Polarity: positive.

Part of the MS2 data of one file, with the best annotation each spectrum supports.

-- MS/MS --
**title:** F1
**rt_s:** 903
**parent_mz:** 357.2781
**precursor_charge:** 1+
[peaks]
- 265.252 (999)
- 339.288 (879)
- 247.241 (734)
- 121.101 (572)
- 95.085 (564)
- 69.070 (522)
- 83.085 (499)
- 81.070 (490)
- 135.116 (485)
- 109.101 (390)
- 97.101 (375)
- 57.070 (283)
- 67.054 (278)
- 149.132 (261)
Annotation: Ion formula C24H37O2+; adduct and structure open.
Peaks:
  265.252 C18H33O+ (loss of C6H4O)
  247.241 C18H31+
  149.132 C11H17+
  135.116 C10H15+
  121.101 C9H13+
  109.101 C8H13+
  97.101 C7H13+
  95.085 C7H11+
  83.085 C6H11+
  81.070 C6H9+
  69.070 C5H9+
  67.054 C5H7+
  57.070 C4H9+

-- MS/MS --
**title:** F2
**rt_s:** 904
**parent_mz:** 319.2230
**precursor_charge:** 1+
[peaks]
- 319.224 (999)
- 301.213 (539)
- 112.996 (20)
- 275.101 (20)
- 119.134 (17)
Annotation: Ion formula C18H32NaO3+; adduct and structure open.
Peaks:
  319.224 C18H32NaO3+ (precursor)
  301.213 C18H30NaO2+ (loss of H2O)

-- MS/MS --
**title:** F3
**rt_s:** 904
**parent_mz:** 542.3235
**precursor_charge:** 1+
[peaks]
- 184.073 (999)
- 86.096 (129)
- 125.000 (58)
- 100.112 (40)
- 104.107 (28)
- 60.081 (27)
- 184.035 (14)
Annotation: LPC 20:5, C28H48NO7P, [M+H]+; lysophosphatidylcholine by its class-specific fragments.
Peaks:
  184.073 C5H15NO4P+
  125.000 C2H6O4P+
  100.112 C6H14N+
  86.096 C5H12N+

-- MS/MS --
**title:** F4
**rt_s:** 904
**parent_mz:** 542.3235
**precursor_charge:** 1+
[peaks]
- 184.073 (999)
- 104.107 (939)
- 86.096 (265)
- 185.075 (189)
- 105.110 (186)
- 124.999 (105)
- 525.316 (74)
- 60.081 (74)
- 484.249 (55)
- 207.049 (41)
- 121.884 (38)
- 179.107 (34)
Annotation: lysophosphatidylcholine; LPC 20:5; C28H48NO7P; [M+H]+.
Peaks:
  184.073 C5H15NO4P+
  124.999 C2H6O4P+
  104.107 C5H14NO+
  86.096 C5H12N+
  60.081 C3H10N+

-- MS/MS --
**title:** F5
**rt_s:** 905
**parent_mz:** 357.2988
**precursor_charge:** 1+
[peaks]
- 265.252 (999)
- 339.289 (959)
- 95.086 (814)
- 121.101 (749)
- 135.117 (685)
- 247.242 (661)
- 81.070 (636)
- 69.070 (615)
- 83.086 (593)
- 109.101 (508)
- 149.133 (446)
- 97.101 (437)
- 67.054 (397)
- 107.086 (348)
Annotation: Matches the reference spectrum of MG 18:1: C21H40O4, ion [M+H]+. Belongs to monoacylglycerol.
Peaks:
  339.289 C21H39O3+ (loss of H2O)
  265.252 C18H33O+ (loss of C3H8O3)
  247.242 C18H31+
  149.133 C11H17+
  135.117 C10H15+
  121.101 C9H13+
  109.101 C8H13+
  107.086 C8H11+
  97.101 C7H13+
  95.086 C7H11+
  83.086 C6H11+
  81.070 C6H9+
  69.070 C5H9+
  67.054 C5H7+

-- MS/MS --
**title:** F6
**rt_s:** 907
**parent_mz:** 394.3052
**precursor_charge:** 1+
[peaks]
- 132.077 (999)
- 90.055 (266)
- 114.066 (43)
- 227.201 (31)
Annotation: C22H40N3O3+; most likely C22H39N3O3 as [M+H]+. No structure assigned.
Peaks:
  132.077 C4H10N3O2+
  114.066 C4H8N3O+
  90.055 C3H8NO2+

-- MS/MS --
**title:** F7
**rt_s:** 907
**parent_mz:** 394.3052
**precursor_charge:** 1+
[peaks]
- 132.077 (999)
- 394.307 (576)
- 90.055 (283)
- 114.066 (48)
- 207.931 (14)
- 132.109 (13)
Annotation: C22H40N3O3+; most likely C22H39N3O3 as [M+H]+. No structure assigned.
Peaks:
  394.307 C22H40N3O3+ (precursor)
  132.077 C4H10N3O2+
  114.066 C4H8N3O+
  90.055 C3H8NO2+

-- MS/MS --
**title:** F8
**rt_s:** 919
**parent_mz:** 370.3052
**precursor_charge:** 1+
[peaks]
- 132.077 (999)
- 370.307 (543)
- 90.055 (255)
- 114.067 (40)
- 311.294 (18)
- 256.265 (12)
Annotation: C20H40N3O3+; most likely C20H39N3O3 as [M+H]+. No structure assigned. Class: Carboxylic acids and derivatives.
Peaks:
  370.307 C20H40N3O3+ (precursor)
  132.077 C4H10N3O2+
  90.055 C3H8NO2+

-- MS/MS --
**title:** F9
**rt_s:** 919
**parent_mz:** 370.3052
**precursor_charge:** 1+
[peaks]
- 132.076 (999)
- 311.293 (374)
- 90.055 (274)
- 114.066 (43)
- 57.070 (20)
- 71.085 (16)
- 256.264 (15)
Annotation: C20H40N3O3+; most likely C20H39N3O3 as [M+H]+. No structure assigned. Class: Carboxylic acids and derivatives.
Peaks:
  132.076 C4H10N3O2+
  114.066 C4H8N3O+
  90.055 C3H8NO2+

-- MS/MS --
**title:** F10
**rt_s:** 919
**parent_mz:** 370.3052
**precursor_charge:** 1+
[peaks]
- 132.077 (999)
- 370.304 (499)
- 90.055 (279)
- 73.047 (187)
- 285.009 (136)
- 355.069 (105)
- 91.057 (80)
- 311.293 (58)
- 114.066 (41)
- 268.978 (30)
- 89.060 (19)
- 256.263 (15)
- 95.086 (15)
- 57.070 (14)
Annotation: C20H40N3O3+; most likely C20H39N3O3 as [M+H]+. No structure assigned. Class: Carboxylic acids and derivatives.
Peaks:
  370.304 C20H40N3O3+ (precursor)
  132.077 C4H10N3O2+
  114.066 C4H8N3O+
  90.055 C3H8NO2+

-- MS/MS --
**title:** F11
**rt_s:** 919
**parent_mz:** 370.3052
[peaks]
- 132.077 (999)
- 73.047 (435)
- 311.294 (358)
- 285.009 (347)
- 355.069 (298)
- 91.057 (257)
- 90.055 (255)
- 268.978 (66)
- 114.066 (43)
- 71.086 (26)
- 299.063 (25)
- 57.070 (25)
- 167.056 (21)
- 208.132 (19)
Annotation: Unknown.

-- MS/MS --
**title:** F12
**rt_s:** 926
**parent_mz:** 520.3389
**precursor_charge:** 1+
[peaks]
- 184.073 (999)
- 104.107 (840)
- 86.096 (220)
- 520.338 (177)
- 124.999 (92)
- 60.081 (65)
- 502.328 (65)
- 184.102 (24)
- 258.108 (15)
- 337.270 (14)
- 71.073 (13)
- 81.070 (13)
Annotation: Lipid: LPC 18:2 (C26H50NO7P, [M+H]+). The chain is known only by its carbons and double bonds.
Peaks:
  520.338 C26H51NO7P+ (precursor)
  502.328 C26H49NO6P+ (loss of H2O)
  184.073 C5H15NO4P+
  124.999 C2H6O4P+
  104.107 C5H14NO+
  86.096 C5H12N+
  60.081 C3H10N+

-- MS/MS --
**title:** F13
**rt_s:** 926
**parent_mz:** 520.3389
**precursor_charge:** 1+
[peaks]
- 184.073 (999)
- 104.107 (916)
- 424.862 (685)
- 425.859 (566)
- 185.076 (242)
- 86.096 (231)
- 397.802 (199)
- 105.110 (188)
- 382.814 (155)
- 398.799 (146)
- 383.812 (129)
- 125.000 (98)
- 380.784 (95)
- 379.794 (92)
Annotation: [M+H]+ of LPC 18:2, C26H50NO7P (rule-based lipid annotation). The chain is known only by its carbons and double bonds.
Peaks:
  184.073 C5H15NO4P+
  125.000 C2H6O4P+
  104.107 C5H14NO+
  86.096 C5H12N+

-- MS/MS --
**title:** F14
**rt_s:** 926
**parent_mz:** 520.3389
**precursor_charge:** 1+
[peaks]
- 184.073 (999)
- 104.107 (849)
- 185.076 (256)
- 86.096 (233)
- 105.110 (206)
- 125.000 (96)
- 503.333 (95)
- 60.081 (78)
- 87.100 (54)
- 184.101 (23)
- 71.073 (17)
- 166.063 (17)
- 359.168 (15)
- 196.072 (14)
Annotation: Fragments are those of a lysophosphatidylcholine. Mass fits LPC 18:2, C26H50NO7P, as [M+H]+. Double-bond position and branching are not determined.
Peaks:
  184.073 C5H15NO4P+
  125.000 C2H6O4P+
  104.107 C5H14NO+
  86.096 C5H12N+
  60.081 C3H10N+

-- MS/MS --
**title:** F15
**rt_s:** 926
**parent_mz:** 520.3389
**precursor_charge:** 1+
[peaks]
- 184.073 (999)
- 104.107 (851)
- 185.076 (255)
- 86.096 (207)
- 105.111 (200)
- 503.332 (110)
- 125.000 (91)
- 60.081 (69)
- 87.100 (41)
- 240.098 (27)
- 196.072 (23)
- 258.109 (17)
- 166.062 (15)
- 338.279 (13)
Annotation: Lipid: LPC 18:2 (C26H50NO7P, [M+H]+). The chain is known only by its carbons and double bonds.
Peaks:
  184.073 C5H15NO4P+
  125.000 C2H6O4P+
  104.107 C5H14NO+
  86.096 C5H12N+
  60.081 C3H10N+

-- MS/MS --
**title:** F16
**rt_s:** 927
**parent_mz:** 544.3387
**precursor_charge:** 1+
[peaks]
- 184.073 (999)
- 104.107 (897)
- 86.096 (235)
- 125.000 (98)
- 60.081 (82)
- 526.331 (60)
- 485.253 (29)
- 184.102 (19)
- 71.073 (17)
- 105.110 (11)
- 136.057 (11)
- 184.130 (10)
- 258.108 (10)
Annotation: LPC 20:4, C28H50NO7P, [M+H]+; lysophosphatidylcholine by its class-specific fragments. Double-bond position and branching are not determined.
Peaks:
  526.331 C28H49NO6P+ (loss of H2O)
  184.073 C5H15NO4P+
  125.000 C2H6O4P+
  104.107 C5H14NO+
  86.096 C5H12N+
  60.081 C3H10N+

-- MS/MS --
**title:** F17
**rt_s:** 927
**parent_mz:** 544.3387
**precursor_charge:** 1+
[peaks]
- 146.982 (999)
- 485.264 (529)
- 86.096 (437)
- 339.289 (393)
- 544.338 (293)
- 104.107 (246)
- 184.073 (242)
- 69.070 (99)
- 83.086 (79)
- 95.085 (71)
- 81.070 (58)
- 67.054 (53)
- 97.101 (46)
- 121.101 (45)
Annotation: Lipid LPC 18:1 (C26H52NO7P, [M+Na]+); chains and positions are not fixed.
Peaks:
  544.338 C26H52NNaO7P+ (precursor)
  485.264 C23H43NaO7P+ (loss of C3H9N)
  339.289 C21H39O3+
  146.982 C2H5NaO4P+
  121.101 C9H13+
  104.107 C5H14NO+
  97.101 C7H13+
  95.085 C7H11+
  86.096 C5H12N+
  83.086 C6H11+
  81.070 C6H9+
  69.070 C5H9+
  67.054 C5H7+

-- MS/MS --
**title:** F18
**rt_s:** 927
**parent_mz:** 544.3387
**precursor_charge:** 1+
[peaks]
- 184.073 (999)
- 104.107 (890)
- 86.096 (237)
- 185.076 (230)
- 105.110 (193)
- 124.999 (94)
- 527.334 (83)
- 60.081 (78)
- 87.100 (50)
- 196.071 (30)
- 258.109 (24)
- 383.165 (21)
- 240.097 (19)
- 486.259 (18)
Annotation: lysophosphatidylcholine; LPC 20:4; C28H50NO7P; [M+H]+. The chain is known only by its carbons and double bonds.
Peaks:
  184.073 C5H15NO4P+
  124.999 C2H6O4P+
  104.107 C5H14NO+
  86.096 C5H12N+
  60.081 C3H10N+

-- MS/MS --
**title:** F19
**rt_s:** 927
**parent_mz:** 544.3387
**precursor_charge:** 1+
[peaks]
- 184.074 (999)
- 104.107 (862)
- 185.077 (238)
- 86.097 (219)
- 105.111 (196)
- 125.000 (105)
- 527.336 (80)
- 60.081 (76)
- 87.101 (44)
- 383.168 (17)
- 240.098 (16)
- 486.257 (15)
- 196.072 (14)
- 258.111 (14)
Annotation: Lipid: LPC 20:4 (C28H50NO7P, [M+H]+). The chain is known only by its carbons and double bonds.
Peaks:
  184.074 C5H15NO4P+
  125.000 C2H6O4P+
  104.107 C5H14NO+
  86.097 C5H12N+
  60.081 C3H10N+

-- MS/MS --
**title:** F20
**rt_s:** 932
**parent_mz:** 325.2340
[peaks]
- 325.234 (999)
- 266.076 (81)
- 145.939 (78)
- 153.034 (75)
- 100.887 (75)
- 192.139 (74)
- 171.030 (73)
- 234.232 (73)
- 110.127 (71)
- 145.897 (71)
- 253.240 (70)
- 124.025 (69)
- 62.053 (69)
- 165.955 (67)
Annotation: No confident match or formula.

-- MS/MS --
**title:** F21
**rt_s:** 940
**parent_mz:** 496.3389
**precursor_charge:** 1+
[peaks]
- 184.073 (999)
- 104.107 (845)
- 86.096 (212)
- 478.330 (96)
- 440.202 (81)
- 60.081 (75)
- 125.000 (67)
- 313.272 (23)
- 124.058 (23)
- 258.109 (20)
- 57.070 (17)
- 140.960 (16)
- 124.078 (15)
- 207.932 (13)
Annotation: [M+H]+ of LPC 16:0, C24H50NO7P (rule-based lipid annotation). The spectrum gives chain length, not branching or attachment site.
Peaks:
  478.330 C24H49NO6P+ (loss of H2O)
  184.073 C5H15NO4P+
  125.000 C2H6O4P+
  104.107 C5H14NO+
  86.096 C5H12N+
  60.081 C3H10N+

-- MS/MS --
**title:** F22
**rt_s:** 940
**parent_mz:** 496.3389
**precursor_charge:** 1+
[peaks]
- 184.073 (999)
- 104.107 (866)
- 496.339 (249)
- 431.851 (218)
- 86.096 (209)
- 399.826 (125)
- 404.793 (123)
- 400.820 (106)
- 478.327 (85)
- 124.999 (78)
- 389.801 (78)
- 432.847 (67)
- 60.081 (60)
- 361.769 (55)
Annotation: LPC 16:0, C24H50NO7P, [M+H]+; lysophosphatidylcholine by its class-specific fragments. Branching and the place of the chain on the backbone are not determined.
Peaks:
  496.339 C24H51NO7P+ (precursor)
  184.073 C5H15NO4P+
  124.999 C2H6O4P+
  104.107 C5H14NO+
  86.096 C5H12N+
  60.081 C3H10N+

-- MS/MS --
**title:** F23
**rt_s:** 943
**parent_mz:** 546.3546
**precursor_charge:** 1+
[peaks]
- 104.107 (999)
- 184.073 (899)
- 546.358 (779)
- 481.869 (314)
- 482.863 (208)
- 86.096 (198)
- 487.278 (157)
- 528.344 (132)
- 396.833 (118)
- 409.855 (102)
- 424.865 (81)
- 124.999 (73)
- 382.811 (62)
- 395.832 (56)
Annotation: Lipid: LPC 20:3 (C28H52NO7P, [M+H]+).
Peaks:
  546.358 C28H53NO7P+ (precursor)
  528.344 C28H51NO6P+ (loss of H2O)
  184.073 C5H15NO4P+
  124.999 C2H6O4P+
  104.107 C5H14NO+
  86.096 C5H12N+

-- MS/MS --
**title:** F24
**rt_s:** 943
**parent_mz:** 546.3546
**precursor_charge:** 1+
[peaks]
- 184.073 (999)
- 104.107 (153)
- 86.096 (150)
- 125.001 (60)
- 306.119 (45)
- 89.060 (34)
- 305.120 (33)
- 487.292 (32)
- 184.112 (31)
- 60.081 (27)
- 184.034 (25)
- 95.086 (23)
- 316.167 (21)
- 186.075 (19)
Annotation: Fragments are those of a lysophosphatidylcholine. Mass fits LPC 20:3, C28H52NO7P, as [M+H]+. The chain is known only by its carbons and double bonds.
Peaks:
  184.073 C5H15NO4P+
  125.001 C2H6O4P+
  104.107 C5H14NO+
  86.096 C5H12N+

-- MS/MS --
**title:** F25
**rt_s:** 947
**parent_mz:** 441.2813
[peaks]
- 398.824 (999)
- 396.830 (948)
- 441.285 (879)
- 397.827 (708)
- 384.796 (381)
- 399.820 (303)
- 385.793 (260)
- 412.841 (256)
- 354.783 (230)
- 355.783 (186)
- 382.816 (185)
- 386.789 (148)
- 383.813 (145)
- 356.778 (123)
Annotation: No annotation.

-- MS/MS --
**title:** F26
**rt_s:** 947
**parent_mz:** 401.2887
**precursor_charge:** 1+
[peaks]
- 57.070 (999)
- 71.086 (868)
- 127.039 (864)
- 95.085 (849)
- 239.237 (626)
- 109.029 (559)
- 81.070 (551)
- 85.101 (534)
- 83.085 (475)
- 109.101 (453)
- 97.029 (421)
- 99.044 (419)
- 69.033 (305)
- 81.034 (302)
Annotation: Ion formula C22H41O6+; adduct and structure open.
Peaks:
  239.237 C16H31O+
  127.039 C6H7O3+
  109.101 C8H13+
  109.029 C6H5O2+
  99.044 C5H7O2+
  97.029 C5H5O2+
  95.085 C7H11+
  85.101 C6H13+
  83.085 C6H11+
  81.070 C6H9+
  81.034 C5H5O+
  71.086 C5H11+
  69.033 C4H5O+
  57.070 C4H9+

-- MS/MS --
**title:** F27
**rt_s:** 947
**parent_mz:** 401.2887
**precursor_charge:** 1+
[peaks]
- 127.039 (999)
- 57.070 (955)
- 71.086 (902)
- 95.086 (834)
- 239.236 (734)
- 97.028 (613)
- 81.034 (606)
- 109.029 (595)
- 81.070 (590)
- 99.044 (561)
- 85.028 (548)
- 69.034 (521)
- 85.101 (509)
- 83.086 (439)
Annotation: Ion formula C22H41O6+; adduct and structure open.
Peaks:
  239.236 C16H31O+
  127.039 C6H7O3+
  109.029 C6H5O2+
  99.044 C5H7O2+
  97.028 C5H5O2+
  95.086 C7H11+
  85.101 C6H13+
  85.028 C4H5O2+
  83.086 C6H11+
  81.070 C6H9+
  81.034 C5H5O+
  71.086 C5H11+
  69.034 C4H5O+
  57.070 C4H9+

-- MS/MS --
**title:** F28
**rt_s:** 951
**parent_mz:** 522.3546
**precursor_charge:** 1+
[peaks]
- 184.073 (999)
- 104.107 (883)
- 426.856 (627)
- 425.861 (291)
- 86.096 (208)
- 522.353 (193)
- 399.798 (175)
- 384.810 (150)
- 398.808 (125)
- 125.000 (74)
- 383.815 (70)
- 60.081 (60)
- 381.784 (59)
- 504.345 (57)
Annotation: lysophosphatidylcholine; LPC 18:1; C26H52NO7P; [M+H]+. Double-bond position and branching are not determined.
Peaks:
  522.353 C26H53NO7P+ (precursor)
  504.345 C26H51NO6P+ (loss of H2O)
  184.073 C5H15NO4P+
  125.000 C2H6O4P+
  104.107 C5H14NO+
  86.096 C5H12N+
  60.081 C3H10N+

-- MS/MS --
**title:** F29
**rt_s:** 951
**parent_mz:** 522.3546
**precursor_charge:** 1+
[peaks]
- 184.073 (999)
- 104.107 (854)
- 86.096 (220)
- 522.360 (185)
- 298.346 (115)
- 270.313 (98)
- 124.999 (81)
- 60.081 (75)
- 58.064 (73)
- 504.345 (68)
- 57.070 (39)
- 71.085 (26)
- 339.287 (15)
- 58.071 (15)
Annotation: [M+H]+ of LPC 18:1, C26H52NO7P (rule-based lipid annotation). The chain is known only by its carbons and double bonds.
Peaks:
  522.360 C26H53NO7P+ (precursor)
  504.345 C26H51NO6P+ (loss of H2O)
  298.346 C20H44N+
  184.073 C5H15NO4P+
  124.999 C2H6O4P+
  104.107 C5H14NO+
  86.096 C5H12N+
  60.081 C3H10N+

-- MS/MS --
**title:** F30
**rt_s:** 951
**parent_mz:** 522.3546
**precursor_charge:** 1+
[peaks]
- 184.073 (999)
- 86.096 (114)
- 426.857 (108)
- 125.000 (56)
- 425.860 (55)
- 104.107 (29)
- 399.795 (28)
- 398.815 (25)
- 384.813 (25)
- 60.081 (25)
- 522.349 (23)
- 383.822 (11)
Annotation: LPC 18:1, C26H52NO7P, [M+H]+; lysophosphatidylcholine by its class-specific fragments. Double-bond position and branching are not determined.
Peaks:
  184.073 C5H15NO4P+
  125.000 C2H6O4P+
  86.096 C5H12N+

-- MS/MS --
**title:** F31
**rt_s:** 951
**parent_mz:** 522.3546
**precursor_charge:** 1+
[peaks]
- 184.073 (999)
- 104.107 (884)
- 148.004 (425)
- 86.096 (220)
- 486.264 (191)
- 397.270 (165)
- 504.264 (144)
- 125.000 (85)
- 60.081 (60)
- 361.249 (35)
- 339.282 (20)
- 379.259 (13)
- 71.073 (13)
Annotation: Lipid: LPC 18:1 (C26H52NO7P, [M+H]+). The chain is known only by its carbons and double bonds.
Peaks:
  397.270 C19H42O6P+
  184.073 C5H15NO4P+
  125.000 C2H6O4P+
  104.107 C5H14NO+
  86.096 C5H12N+
  60.081 C3H10N+

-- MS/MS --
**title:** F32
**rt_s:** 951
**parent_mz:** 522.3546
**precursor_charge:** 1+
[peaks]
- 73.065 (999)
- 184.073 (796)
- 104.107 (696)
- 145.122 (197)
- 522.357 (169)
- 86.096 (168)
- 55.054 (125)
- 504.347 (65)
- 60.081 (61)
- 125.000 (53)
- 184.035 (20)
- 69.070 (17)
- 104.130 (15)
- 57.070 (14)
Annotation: lysophosphatidylcholine; LPC 18:1; C26H52NO7P; [M+H]+. Double-bond position and branching are not determined.
Peaks:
  522.357 C26H53NO7P+ (precursor)
  504.347 C26H51NO6P+ (loss of H2O)
  184.073 C5H15NO4P+
  145.122 C8H17O2+
  125.000 C2H6O4P+
  104.107 C5H14NO+
  86.096 C5H12N+
  73.065 C4H9O+
  60.081 C3H10N+
  55.054 C4H7+

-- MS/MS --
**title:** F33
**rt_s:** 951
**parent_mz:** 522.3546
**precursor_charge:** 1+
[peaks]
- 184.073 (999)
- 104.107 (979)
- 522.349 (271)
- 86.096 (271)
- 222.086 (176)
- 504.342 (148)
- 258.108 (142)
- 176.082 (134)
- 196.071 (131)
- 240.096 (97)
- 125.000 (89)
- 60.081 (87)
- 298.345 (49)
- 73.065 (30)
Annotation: lysophosphatidylcholine; LPC 18:1; C26H52NO7P; [M+H]+.
Peaks:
  184.073 C5H15NO4P+
  125.000 C2H6O4P+
  104.107 C5H14NO+
  86.096 C5H12N+
  60.081 C3H10N+
